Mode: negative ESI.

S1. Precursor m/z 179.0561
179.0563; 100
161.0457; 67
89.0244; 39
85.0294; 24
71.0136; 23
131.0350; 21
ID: The ion is C6H11O6-. Estimated probability 1.00.
Fragment ions: 71.0136: C3H3O2-; 85.0294: C4H5O2- loss of C2H6O4; 89.0244: C3H5O3- loss of C3H6O3; 131.0350: C5H7O4- loss of CH4O2; 161.0457: C6H9O5- loss of H2O; 179.0563: C6H11O6- (precursor)

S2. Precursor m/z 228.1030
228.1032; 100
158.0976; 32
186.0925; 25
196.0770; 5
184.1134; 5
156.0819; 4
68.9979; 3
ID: Ion C14H14NO2-, likely [M-H]- of C14H15NO2; structure open. Estimated probability 0.97.
Fragment ions: 68.9979: C3HO2-; 156.0819: C11H10N- loss of C3H4O2; 158.0976: C11H12N- loss of C3H2O2; 184.1134: C13H14N- loss of CO2; 186.0925: C12H12NO- loss of C2H2O; 196.0770: C13H10NO- loss of CH4O; 228.1032: C14H14NO2- (precursor)

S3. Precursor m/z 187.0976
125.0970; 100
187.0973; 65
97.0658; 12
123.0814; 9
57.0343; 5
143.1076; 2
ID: Neutral formula C9H16O4 ([M-H]-); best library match Azelaic acid, SMILES O=C(O)CCCCCCCC(=O)O. In shorthand, FA 9:1;O2.
Fragment ions: 57.0343: C3H5O-; 97.0658: C6H9O- loss of C3H6O3; 123.0814: C8H11O- loss of CH2O2 + H2O; 125.0970: C8H13O- loss of CH2O3; 143.1076: C8H15O2- loss of CO2; 187.0973: C9H15O4- (precursor)

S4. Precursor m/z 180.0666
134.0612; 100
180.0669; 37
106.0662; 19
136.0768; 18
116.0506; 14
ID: The ion is C9H10NO3-. Estimated probability 1.00.
Fragment ions: 106.0662: C7H8N- loss of C2H2O3; 116.0506: C8H6N- loss of CH2O2 + H2O; 134.0612: C8H8NO- loss of CH2O2; 136.0768: C8H10NO- loss of CO2; 180.0669: C9H10NO3- (precursor)

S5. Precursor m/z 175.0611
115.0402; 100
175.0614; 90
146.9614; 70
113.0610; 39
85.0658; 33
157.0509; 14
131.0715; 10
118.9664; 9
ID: The ion is C7H11O5-. Estimated probability 1.00.
Fragment ions: 85.0658: C5H9O- loss of C2H2O4; 113.0610: C6H9O2- loss of CH2O3; 115.0402: C5H7O3- loss of C2H4O2; 131.0715: C6H11O3- loss of CO2; 157.0509: C7H9O4- loss of H2O; 175.0614: C7H11O5- (precursor)

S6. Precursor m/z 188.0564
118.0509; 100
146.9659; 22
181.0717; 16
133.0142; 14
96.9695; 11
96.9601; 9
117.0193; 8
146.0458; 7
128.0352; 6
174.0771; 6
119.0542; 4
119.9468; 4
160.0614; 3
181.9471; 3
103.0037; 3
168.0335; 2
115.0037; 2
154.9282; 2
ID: The ion is C7H10NO5-. Estimated probability 0.99.
Fragment ions: 117.0193: C4H5O4- loss of C3H5NO; 118.0509: C4H8NO3- loss of C3H2O2; 128.0352: C5H6NO3- loss of C2H4O2; 133.0142: C4H5O5- loss of C3H5N; 146.0458: C5H8NO4- loss of C2H2O

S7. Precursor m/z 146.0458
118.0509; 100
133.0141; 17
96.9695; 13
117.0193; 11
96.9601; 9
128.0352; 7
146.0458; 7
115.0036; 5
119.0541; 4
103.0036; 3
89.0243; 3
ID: The ion is C5H8NO4-. Estimated probability 1.00.
Fragment ions: 115.0036: C4H3O4- loss of CH5N; 117.0193: C4H5O4- loss of CH3N; 118.0509: C4H8NO3- loss of CO; 128.0352: C5H6NO3- loss of H2O; 146.0458: C5H8NO4- (precursor)

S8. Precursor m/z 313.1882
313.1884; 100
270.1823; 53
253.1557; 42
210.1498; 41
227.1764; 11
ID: Ion C14H25N4O4-, likely [M-H]- of C14H26N4O4; structure open. Estimated probability 0.94.
Chance of each structure for C14H26N4O4 [M-H]-: 0.11 NC(=O)NC(=O)CCCCCCCCCCC(=O)NC(N)=O (in silico); 0.89 not listed
Fragment ions: 210.1498: C12H20NO2-; 227.1764: C12H23N2O2- loss of C2H2N2O2; 253.1557: C13H21N2O3- loss of CH4N2O; 270.1823: C13H24N3O3- loss of HNCO; 313.1884: C14H25N4O4- (precursor)

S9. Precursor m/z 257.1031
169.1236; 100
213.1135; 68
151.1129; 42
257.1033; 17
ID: Ion C12H17O6-, likely [M-H]- of C12H18O6; structure open. Estimated probability 0.99.
Fragment ions: 151.1129: C10H15O-; 169.1236: C10H17O2- loss of C2O4; 213.1135: C11H17O4- loss of CO2; 257.1033: C12H17O6- (precursor)

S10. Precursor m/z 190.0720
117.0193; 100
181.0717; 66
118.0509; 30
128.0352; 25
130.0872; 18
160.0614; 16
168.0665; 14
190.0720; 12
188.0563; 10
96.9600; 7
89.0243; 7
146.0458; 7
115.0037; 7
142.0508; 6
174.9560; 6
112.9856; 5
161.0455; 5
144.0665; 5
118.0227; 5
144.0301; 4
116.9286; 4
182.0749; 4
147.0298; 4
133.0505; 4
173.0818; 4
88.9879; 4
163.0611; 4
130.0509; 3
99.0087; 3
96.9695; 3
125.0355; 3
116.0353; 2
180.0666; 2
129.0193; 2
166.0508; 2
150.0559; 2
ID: The ion is C7H12NO5-. Estimated probability 0.99.
Fragment ions: 89.0243: C3H5O3-; 115.0037: C4H3O4- loss of C3H9NO; 117.0193: C4H5O4- loss of C3H7NO; 118.0509: C4H8NO3- loss of C3H4O2; 128.0352: C5H6NO3- loss of C2H6O2; 133.0505: C5H9O4- loss of C2H3NO; 142.0508: C6H8NO3- loss of CH4O2; 144.0301: C5H6NO4- loss of C2H6O; 144.0665: C6H10NO3- loss of CH2O2; 146.0458: C5H8NO4- loss of C2H4O; 147.0298: C5H7O5- loss of C2H5N; 160.0614: C6H10NO4- loss of CH2O; 161.0455: C6H9O5- loss of CH3N; 190.0720: C7H12NO5- (precursor)

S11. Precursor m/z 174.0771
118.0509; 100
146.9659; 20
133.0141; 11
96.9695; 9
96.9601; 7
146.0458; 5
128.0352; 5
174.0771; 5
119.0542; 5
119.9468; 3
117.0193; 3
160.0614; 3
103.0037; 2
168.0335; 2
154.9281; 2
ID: The ion is C7H12NO4-. Estimated probability 0.99.
Fragment ions: 118.0509: C4H8NO3- loss of C3H4O; 128.0352: C5H6NO3- loss of C2H6O; 146.0458: C5H8NO4- loss of C2H4; 174.0771: C7H12NO4- (precursor)

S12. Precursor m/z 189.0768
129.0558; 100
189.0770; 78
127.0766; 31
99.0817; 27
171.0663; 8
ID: The ion is C8H13O5-. Estimated probability 1.00.
Fragment ions: 99.0817: C6H11O- loss of C2H2O4; 127.0766: C7H11O2- loss of CH2O3; 129.0558: C6H9O3- loss of C2H4O2; 171.0663: C8H11O4- loss of H2O; 189.0770: C8H13O5- (precursor)

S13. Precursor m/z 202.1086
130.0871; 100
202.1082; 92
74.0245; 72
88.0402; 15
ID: Ion C9H16NO4-, likely [M-H]- of C9H17NO4; structure open. Likely class: Carboxylic acids and derivatives. Estimated probability 0.91.
Chance of each structure for C9H17NO4 [M-H]-: 0.14 3-[(2-butan-2-yloxyacetyl)amino]propanoic acid, CCC(C)OCC(=O)NCCC(=O)O; 0.09 2-(2-carboxyethylamino)-3-methylpentanoic acid, CCC(C)C(NCCC(=O)O)C(=O)O; 0.06 3-[[2-[(2-methylpropan-2-yl)oxy]acetyl]amino]propanoic acid, CC(C)(C)OCC(=O)NCCC(=O)O; 0.71 not listed
Fragment ions: 74.0245: C2H4NO2-; 88.0402: C3H6NO2-; 130.0871: C6H12NO2- loss of C3H4O2; 202.1082: C9H16NO4- (precursor)

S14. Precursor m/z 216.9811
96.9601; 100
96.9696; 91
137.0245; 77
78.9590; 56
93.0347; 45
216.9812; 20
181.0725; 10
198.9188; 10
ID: Ion C7H5O6S-, likely [M-H]- of C7H6O6S; structure open. Estimated probability 1.00.
Chance of each structure for C7H6O6S [M-H]-: 0.34 sulfo 4-hydroxybenzoate, O=C(OS(=O)(=O)O)c1ccc(O)cc1; 0.16 sulfo 2-hydroxybenzoate, O=C(OS(=O)(=O)O)c1ccccc1O; 0.03 4-Hydroxybenzoic acid sulfate, O=C(O)c1ccc(OS(=O)(=O)O)cc1; 0.47 not listed
Fragment ions: 93.0347: C6H5O-; 96.9601: HO4S-; 137.0245: C7H5O3- loss of SO3; 216.9812: C7H5O6S- (precursor)

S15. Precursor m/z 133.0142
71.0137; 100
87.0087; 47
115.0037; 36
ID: The ion is C4H5O5-. Estimated probability 1.00.
Fragment ions: 71.0137: C3H3O2- loss of CH2O3; 87.0087: C3H3O3- loss of CH2O2; 115.0037: C4H3O4- loss of H2O

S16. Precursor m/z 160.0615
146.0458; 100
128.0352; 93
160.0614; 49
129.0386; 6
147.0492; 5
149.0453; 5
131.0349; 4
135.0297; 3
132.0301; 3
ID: The ion is C6H10NO4-. Estimated probability 1.00.
Fragment ions: 128.0352: C5H6NO3- loss of CH4O; 146.0458: C5H8NO4- loss of CH2; 160.0614: C6H10NO4- (precursor)

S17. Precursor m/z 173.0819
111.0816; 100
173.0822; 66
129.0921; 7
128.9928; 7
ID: Ion C8H13O4-, likely [M-H]- of C8H14O4; structure open. Estimated probability 1.00.
Chance of each structure for C8H14O4 [M-H]-: 0.36 Suberic acid, O=C(O)CCCCCCC(=O)O; 0.03 2-Ethyladipic acid, CCC(CCCC(=O)O)C(=O)O; 0.61 not listed
Fragment ions: 111.0816: C7H11O- loss of CH2O3; 129.0921: C7H13O2- loss of CO2; 173.0822: C8H13O4- (precursor)

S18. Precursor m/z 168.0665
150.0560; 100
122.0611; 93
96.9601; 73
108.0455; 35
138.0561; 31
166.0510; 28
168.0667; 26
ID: pyridoxine, C8H11NO3, [M-H]-, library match (level 2). SMILES Cc1ncc(CO)c(CO)c1O. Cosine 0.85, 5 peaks.
Fragment ions: 108.0455: C6H6NO- loss of C2H4O2; 122.0611: C7H8NO- loss of CH2O2; 138.0561: C7H8NO2- loss of CH2O; 150.0560: C8H8NO2- loss of H2O; 168.0667: C8H10NO3- (precursor)
